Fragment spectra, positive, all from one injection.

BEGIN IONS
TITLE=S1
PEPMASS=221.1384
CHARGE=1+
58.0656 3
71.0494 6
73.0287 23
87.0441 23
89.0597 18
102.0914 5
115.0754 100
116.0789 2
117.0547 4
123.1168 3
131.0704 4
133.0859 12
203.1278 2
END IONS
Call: Ion C10H21O5+, likely [M+H]+ of C10H20O5; structure open. Eluted at 1.5 min.
Peaks:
- m/z 71.0494 C4H7O+
- m/z 73.0287 C3H5O2+
- m/z 87.0441 C4H7O2+
- m/z 89.0597 C4H9O2+
- m/z 115.0754 C6H11O2+
- m/z 131.0704 C6H11O3+ loss of C4H10O2
Candidates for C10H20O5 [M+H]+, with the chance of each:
- 4-[2-[2-(2-hydroxyethoxy)ethoxy]ethoxy]butan-2-one, CC(=O)CCOCCOCCOCCO: 46%
- 2-[2-[2-(2-ethenoxyethoxy)ethoxy]ethoxy]ethanol, C=COCCOCCOCCOCCO: 9%
- something else: 45%

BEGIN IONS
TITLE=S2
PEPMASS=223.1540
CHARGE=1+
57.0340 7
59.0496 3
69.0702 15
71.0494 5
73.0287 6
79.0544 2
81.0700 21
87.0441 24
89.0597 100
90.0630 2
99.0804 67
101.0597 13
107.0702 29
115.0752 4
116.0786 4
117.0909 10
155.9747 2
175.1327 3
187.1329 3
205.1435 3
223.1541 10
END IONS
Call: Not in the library, but it fragments like 2,2'-(Oxydimethanediyl)bis(2-ethylpropane-1,3-diol) (CCC(CO)(CO)COCC(CC)(CO)CO) offset by -28.0313 = -C2H4. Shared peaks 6, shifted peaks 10. Likely C10H22O5, observed as [M+H]+. The link is tentative. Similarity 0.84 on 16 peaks. Eluted at 1.5 min.
Peaks:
- m/z 57.0340 C3H5O+
- m/z 59.0496 C3H7O+
- m/z 69.0702 C5H9+
- m/z 71.0494 C4H7O+
- m/z 79.0544 C6H7+
- m/z 81.0700 C6H9+
- m/z 87.0441 C4H7O2+
- m/z 89.0597 C4H9O2+
- m/z 99.0804 C6H11O+
- m/z 101.0597 C5H9O2+
- m/z 107.0702 C4H11O3+
- m/z 115.0752 C6H11O2+
- m/z 117.0909 C6H13O2+
- m/z 175.1327 C9H19O3+ loss of CH4O2
- m/z 205.1435 C10H21O4+ loss of H2O
- m/z 223.1541 C10H23O5+ (precursor)

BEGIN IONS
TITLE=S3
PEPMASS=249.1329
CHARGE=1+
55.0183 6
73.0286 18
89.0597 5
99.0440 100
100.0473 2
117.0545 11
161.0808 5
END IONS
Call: The ion is C11H21O6+. Eluted at 1.5 min.
Peaks:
- m/z 55.0183 C3H3O+
- m/z 73.0286 C3H5O2+
- m/z 89.0597 C4H9O2+
- m/z 99.0440 C5H7O2+
- m/z 117.0545 C5H9O3+
- m/z 161.0808 C7H13O4+ loss of C4H8O2
Candidates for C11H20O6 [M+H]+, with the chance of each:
- 2-[2-[2-(2-hydroxyethoxy)ethoxy]ethoxy]ethyl prop-2-enoate, C=CC(=O)OCCOCCOCCOCCO: 23%
- O=C1CCOCCOCCOCCOCCO1 (in silico): 4%
- something else: 73%

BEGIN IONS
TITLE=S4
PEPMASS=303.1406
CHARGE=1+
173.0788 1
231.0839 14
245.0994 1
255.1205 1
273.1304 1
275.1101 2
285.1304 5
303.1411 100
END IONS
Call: Ion C12H24NaO7+, likely [M+Na]+ of C12H24O7; structure open. Another ion of the same compound would help confirm this. Eluted at 1.6 min.
Peaks:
- m/z 173.0788 C6H14NaO4+
- m/z 231.0839 C8H16NaO6+ loss of C4H8O
- m/z 245.0994 C9H18NaO6+ loss of C3H6O
- m/z 255.1205 C11H20NaO5+ loss of CH4O2
- m/z 273.1304 C11H22NaO6+ loss of CH2O
- m/z 275.1101 C10H20NaO7+ loss of C2H4
- m/z 285.1304 C12H22NaO6+ loss of H2O
- m/z 303.1411 C12H24NaO7+ (precursor)

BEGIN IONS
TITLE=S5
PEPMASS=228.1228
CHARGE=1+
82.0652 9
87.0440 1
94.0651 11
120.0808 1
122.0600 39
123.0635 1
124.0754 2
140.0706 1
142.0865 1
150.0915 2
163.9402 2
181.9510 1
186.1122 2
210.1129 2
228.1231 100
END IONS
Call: The ion is C11H18NO4+. Eluted at 1.7 min.
Peaks:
- m/z 82.0652 C5H8N+
- m/z 94.0651 C6H8N+
- m/z 122.0600 C7H8NO+
- m/z 124.0754 C7H10NO+
- m/z 150.0915 C9H12NO+ loss of C2H6O3
- m/z 186.1122 C9H16NO3+ loss of C2H2O
- m/z 210.1129 C11H16NO3+ loss of H2O
- m/z 228.1231 C11H18NO4+ (precursor)

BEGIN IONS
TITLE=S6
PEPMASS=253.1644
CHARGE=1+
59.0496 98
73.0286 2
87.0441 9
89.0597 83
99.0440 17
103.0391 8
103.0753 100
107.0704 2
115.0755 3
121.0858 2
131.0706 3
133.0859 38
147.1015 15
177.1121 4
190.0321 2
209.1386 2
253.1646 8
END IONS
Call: [M+H]+, C11H24O6, O(CCO)CCOCCOCCOCCOC, 2,5,8,11,14-Pentaoxahexadecan-16-ol [level 2]. (Organic oxygen compounds / Organooxygen compounds). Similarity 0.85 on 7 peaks. Eluted at 1.7 min.
Peaks:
- m/z 59.0496 C3H7O+
- m/z 87.0441 C4H7O2+
- m/z 89.0597 C4H9O2+
- m/z 103.0753 C5H11O2+ (*CCOCCOC)
- m/z 147.1015 C7H15O3+ (*CCOCCOCCOC)
- m/z 177.1121 C8H17O4+ loss of C3H8O2
- m/z 253.1646 C11H25O6+ (precursor)

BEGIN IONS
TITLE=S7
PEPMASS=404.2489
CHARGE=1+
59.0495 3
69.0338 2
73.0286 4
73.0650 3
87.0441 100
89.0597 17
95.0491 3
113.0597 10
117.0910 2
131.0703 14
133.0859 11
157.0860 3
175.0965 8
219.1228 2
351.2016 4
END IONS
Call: The ion is C16H38NO10+. Another ion of the same compound would help confirm this. Eluted at 1.7 min.
Peaks:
- m/z 73.0286 C3H5O2+
- m/z 87.0441 C4H7O2+
- m/z 89.0597 C4H9O2+
- m/z 113.0597 C6H9O2+
- m/z 131.0703 C6H11O3+
- m/z 175.0965 C8H15O4+

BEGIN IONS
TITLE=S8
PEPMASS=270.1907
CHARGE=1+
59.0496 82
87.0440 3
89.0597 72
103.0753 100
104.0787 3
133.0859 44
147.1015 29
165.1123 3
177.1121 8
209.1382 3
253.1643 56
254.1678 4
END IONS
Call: 2,5,8,11,14-Pentaoxahexadecan-16-ol, COCCOCCOCCOCCOCCO; C11H24O6, [M+NH4]+. No standard was run. Likely class: Organooxygen compounds. Eluted at 1.7 min.
Peaks:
- m/z 59.0496 C3H7O+
- m/z 89.0597 C4H9O2+
- m/z 103.0753 C5H11O2+ (*CCOCCOC)
- m/z 147.1015 C7H15O3+ (*CCOCCOCCOC)
- m/z 177.1121 C8H17O4+ loss of C3H11NO2
- m/z 253.1643 C11H25O6+ loss of NH3
Candidates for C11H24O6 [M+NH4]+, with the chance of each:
- 2,5,8,11,14-Pentaoxahexadecan-16-ol, COCCOCCOCCOCCOCCO: 93%
- something else: 7%

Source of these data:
Source given for the study: environmental samples
Instrument: Q Exactive
Preparation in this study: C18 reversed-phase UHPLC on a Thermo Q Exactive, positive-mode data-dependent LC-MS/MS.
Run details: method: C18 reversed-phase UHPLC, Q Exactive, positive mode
Title: EMP 500 Metabolomics
Tags: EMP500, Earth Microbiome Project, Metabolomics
